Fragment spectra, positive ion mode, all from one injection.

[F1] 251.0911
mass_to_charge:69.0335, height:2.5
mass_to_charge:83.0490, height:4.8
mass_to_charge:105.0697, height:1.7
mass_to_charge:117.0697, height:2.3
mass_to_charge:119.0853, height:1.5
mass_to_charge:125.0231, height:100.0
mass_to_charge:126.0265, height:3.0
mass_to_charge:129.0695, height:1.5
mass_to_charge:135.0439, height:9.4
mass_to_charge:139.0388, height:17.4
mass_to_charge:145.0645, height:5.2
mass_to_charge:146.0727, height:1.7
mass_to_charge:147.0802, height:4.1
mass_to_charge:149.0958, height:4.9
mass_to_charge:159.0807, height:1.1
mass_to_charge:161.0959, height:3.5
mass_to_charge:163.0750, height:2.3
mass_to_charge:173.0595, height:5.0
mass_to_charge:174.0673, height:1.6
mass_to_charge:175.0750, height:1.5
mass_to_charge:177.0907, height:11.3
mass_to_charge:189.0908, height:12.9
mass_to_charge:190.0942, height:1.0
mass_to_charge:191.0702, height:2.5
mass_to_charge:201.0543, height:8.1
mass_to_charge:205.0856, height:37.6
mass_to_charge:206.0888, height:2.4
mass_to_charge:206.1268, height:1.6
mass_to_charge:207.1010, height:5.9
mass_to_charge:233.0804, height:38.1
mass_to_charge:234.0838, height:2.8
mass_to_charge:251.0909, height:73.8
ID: C13H15O5+; most likely C13H14O5 as [M+H]+. No structure assigned. Estimated probability 0.99. It comes off at 239 s.
Peak formulas, by exact mass: 83.0490 C5H7O+; 125.0231 C6H5O3+; 135.0439 C8H7O2+; 139.0388 C7H7O3+; 145.0645 C10H9O+; 147.0802 C10H11O+; 149.0958 C10H13O+; 173.0595 C11H9O2+ loss of C2H6O3; 177.0907 C11H13O2+ loss of C2H2O3; 189.0908 C12H13O2+ loss of CH2O3; 201.0543 C12H9O3+ loss of CH6O2; 205.0856 C12H13O3+ loss of CH2O2; 207.1010 C12H15O3+ loss of CO2; 233.0804 C13H13O4+ loss of H2O; 251.0909 precursor
Chance of each structure for C13H14O5 [M+H]+: COc1cc(C(C)=CC(C)=CC(=O)O)oc(=O)c1 (in silico) (7%); COc1cc(C2(C)CC(O)=CC=C2O)oc(=O)c1 (3%); not listed (90%)

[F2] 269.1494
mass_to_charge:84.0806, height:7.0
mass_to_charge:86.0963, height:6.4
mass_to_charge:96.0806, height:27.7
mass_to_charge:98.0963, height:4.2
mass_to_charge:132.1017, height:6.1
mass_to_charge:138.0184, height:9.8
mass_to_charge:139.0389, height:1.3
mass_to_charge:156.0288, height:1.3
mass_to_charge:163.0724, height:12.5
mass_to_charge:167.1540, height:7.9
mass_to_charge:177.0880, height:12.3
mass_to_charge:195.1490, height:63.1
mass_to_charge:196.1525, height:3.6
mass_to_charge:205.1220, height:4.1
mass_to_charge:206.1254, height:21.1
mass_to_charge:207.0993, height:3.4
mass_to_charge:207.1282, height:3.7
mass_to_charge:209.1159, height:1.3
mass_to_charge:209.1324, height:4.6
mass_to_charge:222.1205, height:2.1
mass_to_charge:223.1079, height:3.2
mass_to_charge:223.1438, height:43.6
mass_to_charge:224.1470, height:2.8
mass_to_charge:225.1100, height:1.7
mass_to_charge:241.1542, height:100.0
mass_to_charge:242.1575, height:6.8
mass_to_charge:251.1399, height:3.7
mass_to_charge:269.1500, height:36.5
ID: C13H21N2O4+; most likely C13H20N2O4 as [M+H]+. No structure assigned. Estimated probability 0.95. It comes off at 239 s.
Peak formulas, by exact mass: 84.0806 C5H10N+; 86.0963 C5H12N+; 96.0806 C6H10N+; 98.0963 C6H12N+; 132.1017 C6H14NO2+; 138.0184 C6H4NO3+; 167.1540 C10H19N2+; 195.1490 C11H19N2O+ loss of C2H2O3; 223.1438 C12H19N2O2+ loss of CH2O2; 241.1542 C12H21N2O3+ loss of CO; 269.1500 precursor
Chance of each structure for C13H20N2O4 [M+H]+: Gramipiperazine B, CCC(C)C1NC(=O)C2CCCC(C(=O)O)N2C1=O (25%); CC(C)CC1NC(=O)C2CCCC(C(=O)O)N2C1=O (in silico) (3%); not listed (72%)

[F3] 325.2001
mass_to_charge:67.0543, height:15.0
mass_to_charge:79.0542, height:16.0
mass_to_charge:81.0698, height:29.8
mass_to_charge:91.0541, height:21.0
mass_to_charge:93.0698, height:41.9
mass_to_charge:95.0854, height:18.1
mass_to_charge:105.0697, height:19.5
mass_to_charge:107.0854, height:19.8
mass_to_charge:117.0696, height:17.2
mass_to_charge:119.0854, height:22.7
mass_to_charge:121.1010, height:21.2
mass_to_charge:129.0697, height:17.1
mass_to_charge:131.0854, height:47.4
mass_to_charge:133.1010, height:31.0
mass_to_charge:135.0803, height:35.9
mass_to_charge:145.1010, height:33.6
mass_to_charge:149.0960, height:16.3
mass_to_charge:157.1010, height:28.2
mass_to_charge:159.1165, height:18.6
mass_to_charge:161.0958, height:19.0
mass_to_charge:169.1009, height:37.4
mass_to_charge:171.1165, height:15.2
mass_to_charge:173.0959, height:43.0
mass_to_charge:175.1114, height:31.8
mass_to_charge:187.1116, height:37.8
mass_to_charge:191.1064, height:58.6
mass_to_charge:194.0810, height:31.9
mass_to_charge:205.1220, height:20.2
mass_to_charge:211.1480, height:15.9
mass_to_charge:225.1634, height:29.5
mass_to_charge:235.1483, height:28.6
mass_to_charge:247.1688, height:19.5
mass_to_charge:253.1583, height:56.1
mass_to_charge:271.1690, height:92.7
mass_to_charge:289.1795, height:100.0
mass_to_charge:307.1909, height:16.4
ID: C18H29O5+; most likely C18H28O5 as [M+H]+. No structure assigned. Estimated probability 0.80. It comes off at 239 s.
Peak formulas, by exact mass: 67.0543 C5H7+; 79.0542 C6H7+; 81.0698 C6H9+; 91.0541 C7H7+; 93.0698 C7H9+; 95.0854 C7H11+; 105.0697 C8H9+; 107.0854 C8H11+; 117.0696 C9H9+; 119.0854 C9H11+; 121.1010 C9H13+; 129.0697 C10H9+; 131.0854 C10H11+; 133.1010 C10H13+; 135.0803 C9H11O+; 145.1010 C11H13+; 149.0960 C10H13O+; 157.1010 C12H13+; 159.1165 C12H15+; 161.0958 C11H13O+; 169.1009 C13H13+; 171.1165 C13H15+; 173.0959 C12H13O+; 175.1114 C12H15O+; 191.1064 C12H15O2+; 205.1220 C13H17O2+; 211.1480 C16H19+; 225.1634 C17H21+; 235.1483 C18H19+ loss of H10O5; 247.1688 C16H23O2+ loss of C2H6O3; 253.1583 C18H21O+ loss of H8O4; 271.1690 C18H23O2+ loss of 3 H2O; 289.1795 C18H25O3+ loss of 2 H2O; 307.1909 C18H27O4+ loss of H2O

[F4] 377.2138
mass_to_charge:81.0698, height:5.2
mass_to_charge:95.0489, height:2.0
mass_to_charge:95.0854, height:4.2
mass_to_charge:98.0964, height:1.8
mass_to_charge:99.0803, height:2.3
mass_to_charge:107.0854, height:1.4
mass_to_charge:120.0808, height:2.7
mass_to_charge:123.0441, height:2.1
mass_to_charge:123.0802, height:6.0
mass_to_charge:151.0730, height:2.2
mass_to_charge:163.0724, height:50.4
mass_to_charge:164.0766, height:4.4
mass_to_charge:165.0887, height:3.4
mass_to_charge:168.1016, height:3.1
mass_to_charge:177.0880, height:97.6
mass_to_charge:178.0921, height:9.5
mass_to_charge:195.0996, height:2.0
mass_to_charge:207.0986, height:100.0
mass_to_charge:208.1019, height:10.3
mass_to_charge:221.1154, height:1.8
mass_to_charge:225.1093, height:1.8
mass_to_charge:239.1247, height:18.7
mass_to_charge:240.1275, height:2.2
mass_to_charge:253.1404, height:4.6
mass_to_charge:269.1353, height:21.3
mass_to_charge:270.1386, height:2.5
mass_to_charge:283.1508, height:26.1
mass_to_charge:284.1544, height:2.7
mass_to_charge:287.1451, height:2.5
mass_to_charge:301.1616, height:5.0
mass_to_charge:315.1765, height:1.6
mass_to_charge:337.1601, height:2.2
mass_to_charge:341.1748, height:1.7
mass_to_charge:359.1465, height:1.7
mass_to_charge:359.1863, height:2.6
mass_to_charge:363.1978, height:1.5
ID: Level 2: C14H28N6O6 | [M+H]+ | COCN(CO)c1nc(N(COC)COC)nc(N(COC)COC)n1. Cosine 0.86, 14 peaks. It comes off at 241 s.
Peak formulas, by exact mass: 81.0698 C6H9+; 95.0489 C6H7O+; 95.0854 C7H11+; 107.0854 C8H11+; 123.0802 C8H11O+; 163.0724 C6H7N6+; 177.0880 C7H9N6+; 207.0986 C8H11N6O+; 283.1508 C11H19N6O3+ loss of C3H10O3; 287.1451 C10H19N6O4+ loss of C4H10O2; 301.1616 C11H21N6O4+ loss of C3H8O2

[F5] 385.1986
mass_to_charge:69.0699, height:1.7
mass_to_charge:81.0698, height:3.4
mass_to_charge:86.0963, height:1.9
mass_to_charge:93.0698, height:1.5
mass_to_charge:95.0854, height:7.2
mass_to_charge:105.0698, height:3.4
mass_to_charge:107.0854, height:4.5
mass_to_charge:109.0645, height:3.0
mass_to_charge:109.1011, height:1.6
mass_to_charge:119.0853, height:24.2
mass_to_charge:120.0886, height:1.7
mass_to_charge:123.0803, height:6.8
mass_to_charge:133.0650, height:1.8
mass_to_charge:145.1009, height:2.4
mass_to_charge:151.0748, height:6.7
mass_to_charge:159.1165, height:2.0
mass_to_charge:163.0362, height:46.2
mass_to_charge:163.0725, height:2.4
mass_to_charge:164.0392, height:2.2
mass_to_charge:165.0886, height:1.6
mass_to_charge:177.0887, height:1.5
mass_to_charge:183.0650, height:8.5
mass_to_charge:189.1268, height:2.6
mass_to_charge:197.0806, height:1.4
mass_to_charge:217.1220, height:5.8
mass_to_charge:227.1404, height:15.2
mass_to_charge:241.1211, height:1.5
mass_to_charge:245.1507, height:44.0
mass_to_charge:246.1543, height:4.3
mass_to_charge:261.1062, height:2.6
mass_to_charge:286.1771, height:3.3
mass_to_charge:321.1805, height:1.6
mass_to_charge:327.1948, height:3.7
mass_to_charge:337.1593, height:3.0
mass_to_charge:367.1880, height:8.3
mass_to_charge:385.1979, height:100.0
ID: C21H30NaO5+; most likely C21H30O5 as [M+Na]+. No structure assigned. Estimated probability 0.94. It comes off at 241 s.
Peak formulas, by exact mass: 81.0698 C6H9+; 95.0854 C7H11+; 105.0698 C8H9+; 107.0854 C8H11+; 109.0645 C7H9O+; 119.0853 C9H11+; 123.0803 C8H11O+; 145.1009 C11H13+; 151.0748 C9H11O2+; 159.1165 C12H15+; 163.0362 C7H8NaO3+; 163.0725 C8H12NaO2+; 183.0650 C9H11O4+; 189.1268 C13H17O+; 217.1220 C14H17O2+; 227.1404 C14H20NaO+; 245.1507 C14H22NaO2+; 327.1948 C21H27O3+ loss of H3NaO2; 367.1880 C21H28NaO4+ loss of H2O; 385.1979 precursor

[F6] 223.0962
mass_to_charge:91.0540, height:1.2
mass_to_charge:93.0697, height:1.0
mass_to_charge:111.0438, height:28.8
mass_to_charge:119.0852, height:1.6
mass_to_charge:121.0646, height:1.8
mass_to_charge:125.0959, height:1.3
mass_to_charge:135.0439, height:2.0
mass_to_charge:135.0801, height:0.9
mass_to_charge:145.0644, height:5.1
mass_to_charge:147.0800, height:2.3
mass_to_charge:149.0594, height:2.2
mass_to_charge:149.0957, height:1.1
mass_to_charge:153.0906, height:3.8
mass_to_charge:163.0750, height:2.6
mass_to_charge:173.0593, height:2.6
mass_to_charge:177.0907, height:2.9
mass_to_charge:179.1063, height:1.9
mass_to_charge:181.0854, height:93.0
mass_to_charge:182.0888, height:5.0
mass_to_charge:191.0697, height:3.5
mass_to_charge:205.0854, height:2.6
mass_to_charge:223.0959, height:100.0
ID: Composition C12H15O4+; not identified further. Estimated probability 1.00. It comes off at 241 s.
Peak formulas, by exact mass: 111.0438 C6H7O2+; 145.0644 C10H9O+ loss of C2H6O3; 153.0906 C9H13O2+ loss of C3H2O2; 181.0854 C10H13O3+ loss of C2H2O; 223.0959 precursor

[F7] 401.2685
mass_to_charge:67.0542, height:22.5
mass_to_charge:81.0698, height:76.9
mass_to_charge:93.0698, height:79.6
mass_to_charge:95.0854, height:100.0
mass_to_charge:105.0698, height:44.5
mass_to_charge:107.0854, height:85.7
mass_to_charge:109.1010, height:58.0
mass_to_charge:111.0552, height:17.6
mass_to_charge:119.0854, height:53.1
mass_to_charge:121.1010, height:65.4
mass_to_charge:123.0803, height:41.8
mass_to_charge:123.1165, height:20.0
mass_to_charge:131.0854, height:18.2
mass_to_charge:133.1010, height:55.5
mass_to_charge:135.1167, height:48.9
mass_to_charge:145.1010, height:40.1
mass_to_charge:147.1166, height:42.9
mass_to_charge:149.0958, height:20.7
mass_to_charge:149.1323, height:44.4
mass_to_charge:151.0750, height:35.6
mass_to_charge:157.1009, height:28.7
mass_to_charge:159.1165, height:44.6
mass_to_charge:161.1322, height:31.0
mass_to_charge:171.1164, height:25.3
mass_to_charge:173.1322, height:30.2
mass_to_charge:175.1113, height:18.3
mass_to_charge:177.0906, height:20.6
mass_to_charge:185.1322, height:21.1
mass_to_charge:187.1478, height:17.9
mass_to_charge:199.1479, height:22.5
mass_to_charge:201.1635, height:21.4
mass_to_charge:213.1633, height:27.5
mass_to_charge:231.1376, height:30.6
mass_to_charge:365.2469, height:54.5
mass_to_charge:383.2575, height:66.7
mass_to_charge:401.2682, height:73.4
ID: Composition C25H37O4+; not identified further. Estimated probability 1.00. It comes off at 242 s.
Peak formulas, by exact mass: 67.0542 C5H7+; 81.0698 C6H9+; 93.0698 C7H9+; 95.0854 C7H11+; 105.0698 C8H9+; 107.0854 C8H11+; 109.1010 C8H13+; 119.0854 C9H11+; 121.1010 C9H13+; 123.0803 C8H11O+; 123.1165 C9H15+; 131.0854 C10H11+; 133.1010 C10H13+; 135.1167 C10H15+; 145.1010 C11H13+; 147.1166 C11H15+; 149.0958 C10H13O+; 149.1323 C11H17+; 151.0750 C9H11O2+; 157.1009 C12H13+; 159.1165 C12H15+; 161.1322 C12H17+; 171.1164 C13H15+; 173.1322 C13H17+; 175.1113 C12H15O+; 177.0906 C11H13O2+; 185.1322 C14H17+; 187.1478 C14H19+; 199.1479 C15H19+; 201.1635 C15H21+; 213.1633 C16H21+; 231.1376 C15H19O2+; 365.2469 C25H33O2+ loss of 2 H2O; 383.2575 C25H35O3+ loss of H2O; 401.2682 precursor

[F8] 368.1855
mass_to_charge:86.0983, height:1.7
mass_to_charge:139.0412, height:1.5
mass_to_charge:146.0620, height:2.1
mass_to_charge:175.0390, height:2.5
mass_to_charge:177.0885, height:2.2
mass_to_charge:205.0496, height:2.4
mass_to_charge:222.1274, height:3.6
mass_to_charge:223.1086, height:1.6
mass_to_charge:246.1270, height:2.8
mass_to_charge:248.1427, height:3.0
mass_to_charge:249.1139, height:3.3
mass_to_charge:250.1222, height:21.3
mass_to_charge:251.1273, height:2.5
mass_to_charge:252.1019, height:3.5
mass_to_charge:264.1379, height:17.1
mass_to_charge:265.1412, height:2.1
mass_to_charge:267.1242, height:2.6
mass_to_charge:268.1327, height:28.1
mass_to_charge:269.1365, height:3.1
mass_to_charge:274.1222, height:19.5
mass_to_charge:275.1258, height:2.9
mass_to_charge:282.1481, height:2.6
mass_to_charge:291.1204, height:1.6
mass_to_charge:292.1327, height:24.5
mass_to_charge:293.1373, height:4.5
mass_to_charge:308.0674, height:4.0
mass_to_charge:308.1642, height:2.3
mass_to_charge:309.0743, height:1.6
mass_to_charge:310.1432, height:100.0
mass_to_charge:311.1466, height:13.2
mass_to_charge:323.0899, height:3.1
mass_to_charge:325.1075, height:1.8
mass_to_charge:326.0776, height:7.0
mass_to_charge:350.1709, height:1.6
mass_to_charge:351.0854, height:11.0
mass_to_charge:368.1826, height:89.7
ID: Unassigned. It comes off at 242 s.

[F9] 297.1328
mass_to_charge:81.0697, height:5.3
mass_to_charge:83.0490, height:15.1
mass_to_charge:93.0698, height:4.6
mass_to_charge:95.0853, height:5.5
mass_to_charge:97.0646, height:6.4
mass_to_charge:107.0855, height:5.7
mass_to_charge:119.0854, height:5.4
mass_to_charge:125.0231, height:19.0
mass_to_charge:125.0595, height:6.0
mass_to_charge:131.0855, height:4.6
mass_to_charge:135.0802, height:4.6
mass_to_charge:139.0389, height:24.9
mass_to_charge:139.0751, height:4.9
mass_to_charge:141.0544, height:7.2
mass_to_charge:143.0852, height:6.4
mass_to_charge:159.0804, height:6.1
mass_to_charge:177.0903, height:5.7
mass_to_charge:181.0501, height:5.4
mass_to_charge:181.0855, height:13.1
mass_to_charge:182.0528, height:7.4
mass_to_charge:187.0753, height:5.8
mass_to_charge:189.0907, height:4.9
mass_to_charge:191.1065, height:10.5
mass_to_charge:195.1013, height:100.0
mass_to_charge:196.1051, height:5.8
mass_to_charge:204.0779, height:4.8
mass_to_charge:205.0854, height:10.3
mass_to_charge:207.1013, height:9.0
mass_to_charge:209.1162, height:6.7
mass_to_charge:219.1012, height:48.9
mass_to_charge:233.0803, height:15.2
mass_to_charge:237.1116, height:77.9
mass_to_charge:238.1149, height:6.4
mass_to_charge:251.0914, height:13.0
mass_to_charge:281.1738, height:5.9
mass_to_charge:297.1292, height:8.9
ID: C15H21O6+; most likely C15H20O6 as [M+H]+. No structure assigned. Estimated probability 0.96. It comes off at 242 s.
Peak formulas, by exact mass: 81.0697 C6H9+; 83.0490 C5H7O+; 93.0698 C7H9+; 95.0853 C7H11+; 97.0646 C6H9O+; 107.0855 C8H11+; 119.0854 C9H11+; 125.0231 C6H5O3+; 125.0595 C7H9O2+; 131.0855 C10H11+; 135.0802 C9H11O+; 139.0389 C7H7O3+; 139.0751 C8H11O2+; 141.0544 C7H9O3+; 143.0852 C11H11+; 159.0804 C11H11O+; 177.0903 C11H13O2+; 181.0501 C9H9O4+; 181.0855 C10H13O3+; 187.0753 C12H11O2+; 189.0907 C12H13O2+; 191.1065 C12H15O2+; 195.1013 C11H15O3+; 205.0854 C12H13O3+ loss of C3H8O3; 207.1013 C12H15O3+ loss of C3H6O3; 209.1162 C12H17O3+ loss of C3H4O3; 219.1012 C13H15O3+ loss of C2H6O3; 233.0803 C13H13O4+ loss of C2H8O2; 237.1116 C13H17O4+ loss of C2H4O2; 251.0914 C13H15O5+ loss of C2H6O

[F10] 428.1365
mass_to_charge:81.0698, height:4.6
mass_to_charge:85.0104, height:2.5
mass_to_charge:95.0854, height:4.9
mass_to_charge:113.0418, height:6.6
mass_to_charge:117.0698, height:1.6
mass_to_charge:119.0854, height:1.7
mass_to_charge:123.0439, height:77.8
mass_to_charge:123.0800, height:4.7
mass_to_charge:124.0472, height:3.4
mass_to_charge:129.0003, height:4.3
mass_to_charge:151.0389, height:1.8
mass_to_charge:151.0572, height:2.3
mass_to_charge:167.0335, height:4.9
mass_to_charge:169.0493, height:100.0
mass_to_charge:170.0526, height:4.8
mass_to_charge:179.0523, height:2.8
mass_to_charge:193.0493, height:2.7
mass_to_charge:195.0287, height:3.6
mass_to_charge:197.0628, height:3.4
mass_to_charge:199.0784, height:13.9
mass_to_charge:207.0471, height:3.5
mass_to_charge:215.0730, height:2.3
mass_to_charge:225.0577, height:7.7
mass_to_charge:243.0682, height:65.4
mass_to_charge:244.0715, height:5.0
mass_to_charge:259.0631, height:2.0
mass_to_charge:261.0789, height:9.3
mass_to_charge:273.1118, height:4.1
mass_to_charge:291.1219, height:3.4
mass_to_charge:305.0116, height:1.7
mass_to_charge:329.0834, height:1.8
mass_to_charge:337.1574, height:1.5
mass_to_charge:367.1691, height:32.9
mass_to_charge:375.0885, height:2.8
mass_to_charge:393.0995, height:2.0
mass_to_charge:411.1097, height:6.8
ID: C19H26NO8S+; most likely C19H22O8S as [M+NH4]+. No structure assigned. Likely class: Macrolides and analogues. Estimated probability 0.99. It comes off at 243 s.
Peak formulas, by exact mass: 81.0698 C6H9+; 95.0854 C7H11+; 113.0418 C6H9S+; 123.0439 C7H7O2+; 123.0800 C8H11O+; 129.0003 C5H5O2S+; 167.0335 C8H7O4+; 169.0493 C8H9O4+; 199.0784 C10H15O2S+; 225.0577 C11H13O3S+; 243.0682 C11H15O4S+; 261.0789 C11H17O5S+; 273.1118 C16H17O4+; 411.1097 C19H23O8S+ loss of NH3
Chance of each structure for C19H22O8S [M+NH4]+: Cyclothiocurvularin A, CC1CCCC2SCC(O)(C(=O)O)C2C(=O)c2c(O)cc(O)cc2CC(=O)O1 (9%); CC1CCCC(SCC(=O)C(=O)O)CC(=O)c2c(O)cc(O)cc2CC(=O)O1 (in silico) (4%); not listed (87%)

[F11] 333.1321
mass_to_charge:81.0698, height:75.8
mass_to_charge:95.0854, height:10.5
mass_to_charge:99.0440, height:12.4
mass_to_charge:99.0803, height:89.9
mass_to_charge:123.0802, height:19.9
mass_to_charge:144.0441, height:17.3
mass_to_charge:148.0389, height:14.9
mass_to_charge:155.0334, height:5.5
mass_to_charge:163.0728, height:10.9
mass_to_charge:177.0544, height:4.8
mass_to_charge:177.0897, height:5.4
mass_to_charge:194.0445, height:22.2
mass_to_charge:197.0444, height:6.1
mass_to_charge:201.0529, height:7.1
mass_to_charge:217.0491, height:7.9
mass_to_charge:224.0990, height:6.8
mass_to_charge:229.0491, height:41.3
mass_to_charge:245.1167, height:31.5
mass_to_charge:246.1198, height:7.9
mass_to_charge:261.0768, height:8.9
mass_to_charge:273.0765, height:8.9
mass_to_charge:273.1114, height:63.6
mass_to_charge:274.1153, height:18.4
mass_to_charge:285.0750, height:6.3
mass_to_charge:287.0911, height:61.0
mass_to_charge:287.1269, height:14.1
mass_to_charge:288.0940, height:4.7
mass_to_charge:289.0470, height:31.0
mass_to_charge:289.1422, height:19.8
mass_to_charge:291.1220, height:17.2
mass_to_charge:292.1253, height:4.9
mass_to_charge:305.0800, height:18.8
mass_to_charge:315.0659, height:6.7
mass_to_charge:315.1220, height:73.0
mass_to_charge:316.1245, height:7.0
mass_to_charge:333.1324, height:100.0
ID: C18H21O6+; most likely C18H20O6 as [M+H]+. No structure assigned. Estimated probability 0.91. It comes off at 246 s.
Peak formulas, by exact mass: 81.0698 C6H9+; 95.0854 C7H11+; 99.0440 C5H7O2+; 99.0803 C6H11O+; 123.0802 C8H11O+; 155.0334 C7H7O4+; 177.0544 C10H9O3+; 177.0897 C11H13O2+; 197.0444 C9H9O5+; 217.0491 C12H9O4+; 229.0491 C13H9O4+; 245.1167 C15H17O3+ loss of C3H4O3; 273.1114 C16H17O4+ loss of C2H4O2; 285.0750 C16H13O5+ loss of C2H8O; 287.0911 C16H15O5+ loss of C2H6O; 287.1269 C17H19O4+ loss of CH2O2; 289.1422 C17H21O4+ loss of CO2; 291.1220 C16H19O5+ loss of C2H2O; 315.1220 C18H19O5+ loss of H2O; 333.1324 precursor
Chance of each structure for C18H20O6 [M+H]+: CC1CC2CC(CC=CC(=O)Cc3cc(O)cc(O)c3C(=O)O1)O2 (16%); Monocillin III, CC1CC2OC2CCC=CC(=O)Cc2cc(O)cc(O)c2C(=O)O1 (7%); CC1CCCC(=O)CC=CC(=O)Cc2cc(O)cc(O)c2C(=O)O1 (in silico) (3%); not listed (74%)

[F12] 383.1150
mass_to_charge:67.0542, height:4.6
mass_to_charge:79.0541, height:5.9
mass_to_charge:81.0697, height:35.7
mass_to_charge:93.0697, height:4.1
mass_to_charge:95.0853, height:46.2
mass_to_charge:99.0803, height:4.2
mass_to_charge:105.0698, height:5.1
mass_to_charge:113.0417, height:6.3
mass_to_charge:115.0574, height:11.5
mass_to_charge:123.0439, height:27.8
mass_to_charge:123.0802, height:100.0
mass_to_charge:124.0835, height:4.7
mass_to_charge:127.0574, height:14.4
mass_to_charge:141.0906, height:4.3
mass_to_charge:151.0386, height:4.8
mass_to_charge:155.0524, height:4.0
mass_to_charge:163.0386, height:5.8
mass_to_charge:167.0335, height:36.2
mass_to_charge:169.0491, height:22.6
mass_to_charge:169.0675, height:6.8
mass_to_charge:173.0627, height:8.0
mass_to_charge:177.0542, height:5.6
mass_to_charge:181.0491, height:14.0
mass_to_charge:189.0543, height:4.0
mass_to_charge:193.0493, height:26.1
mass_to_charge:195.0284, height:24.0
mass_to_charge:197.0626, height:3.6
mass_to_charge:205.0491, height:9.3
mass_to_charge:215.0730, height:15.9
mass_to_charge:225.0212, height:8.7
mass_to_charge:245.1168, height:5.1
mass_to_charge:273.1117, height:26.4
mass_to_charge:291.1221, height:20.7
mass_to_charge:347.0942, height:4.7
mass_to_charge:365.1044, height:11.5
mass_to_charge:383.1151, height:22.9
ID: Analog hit: Sumalarin C | CC1CCCC(SCC(O)C(=O)O)CC(=O)c2c(O)cc(O)cc2CC(=O)O1 | [M+H]+ | delta -30.0106 | -CH2O. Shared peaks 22, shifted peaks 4. So [M+H]+ of C18H22O7S. The formula is firmer than the structure. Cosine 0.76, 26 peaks. It comes off at 248 s.
Peak formulas, by exact mass: 79.0541 C6H7+; 81.0697 C6H9+; 93.0697 C7H9+; 95.0853 C7H11+; 99.0803 C6H11O+; 105.0698 C8H9+; 123.0439 C7H7O2+; 123.0802 C8H11O+; 141.0906 C8H13O2+; 151.0386 C8H7O3+; 163.0386 C9H7O3+; 167.0335 C8H7O4+; 169.0491 C8H9O4+; 173.0627 C8H13O2S+; 177.0542 C10H9O3+; 181.0491 C9H9O4+; 189.0543 C11H9O3+; 193.0493 C10H9O4+; 195.0284 C9H7O5+; 205.0491 C11H9O4+; 215.0730 C10H15O3S+; 245.1168 C15H17O3+; 273.1117 C16H17O4+; 291.1221 C16H19O5+ loss of C2H4O2S; 383.1151 precursor

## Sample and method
Organism: Alternaria
Instrument: Q Exactive
Run details: material: fungal culture extract; method: C18 reverse phase, positive ESI, Q Exactive; time: 3 weeks; extract: ethyl acetate
Title: Chemical and Genetic Fungal Diversity
MassIVE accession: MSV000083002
